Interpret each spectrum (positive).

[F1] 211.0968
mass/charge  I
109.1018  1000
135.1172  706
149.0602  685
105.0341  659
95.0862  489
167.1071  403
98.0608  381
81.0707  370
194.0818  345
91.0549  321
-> The ion is C11H15O4+. (p = 1.00). Eluted at 11.9 min.
Peak assignments: 167.1071: C10H15O2+ (loss of CO2) | 149.0602: C9H9O2+ (loss of C2H6O2) | 109.1018: C8H13+ (loss of C3H2O4) | 105.0341: C7H5O+ (loss of C4H10O3) | 95.0862: C7H11+ (loss of C4H4O4) | 91.0549: C7H7+ (loss of C4H8O4) | 81.0707: C6H9+ (loss of C5H6O4)

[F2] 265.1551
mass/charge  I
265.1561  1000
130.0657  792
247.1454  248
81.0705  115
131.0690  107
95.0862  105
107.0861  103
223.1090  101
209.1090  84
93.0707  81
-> The ion is C14H21N2O3+. (p = 0.98). Eluted at 11.9 min.
Peak assignments: 265.1561: C14H21N2O3+ (precursor) | 247.1454: C14H19N2O2+ (loss of H2O) | 223.1090: C11H15N2O3+ (loss of C3H6) | 130.0657: C9H8N+ (loss of C5H13NO3) | 107.0861: C8H11+ (loss of C6H10N2O3) | 95.0862: C7H11+ (loss of C7H10N2O3) | 93.0707: C7H9+ (loss of C7H12N2O3) | 81.0705: C6H9+ (loss of C8H12N2O3)

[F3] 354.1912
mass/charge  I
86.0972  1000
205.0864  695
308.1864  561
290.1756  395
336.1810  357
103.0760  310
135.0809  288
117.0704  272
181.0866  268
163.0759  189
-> Likely formula C18H27NO6 ([M+H]+, ion C18H28NO6+). Likely class: Carboxylic acids and derivatives. (p = 0.91). Eluted at 12.0 min.
Peak assignments: 308.1864: C17H26NO4+ (loss of CH2O2) | 290.1756: C17H24NO3+ (loss of CH2O2 + H2O) | 205.0864: C12H13O3+ (loss of C6H15NO3) | 181.0866: C10H13O3+ (loss of C8H15NO3) | 163.0759: C10H11O2+ (loss of C8H17NO4) | 135.0809: C9H11O+ | 117.0704: C9H9+ | 103.0760: C5H11O2+ | 86.0972: C5H12N+
Structure candidates for C18H27NO6 [M+H]+, most likely first: CCC(C)C(NC(=O)CC1CCC(=O)C1CC=CCC(=O)O)C(=O)O 0.47 | none of these 0.53

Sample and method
Sample origin: Cyrtopodium glutiniferum
MS platform: Q Exactive Plus
Preparation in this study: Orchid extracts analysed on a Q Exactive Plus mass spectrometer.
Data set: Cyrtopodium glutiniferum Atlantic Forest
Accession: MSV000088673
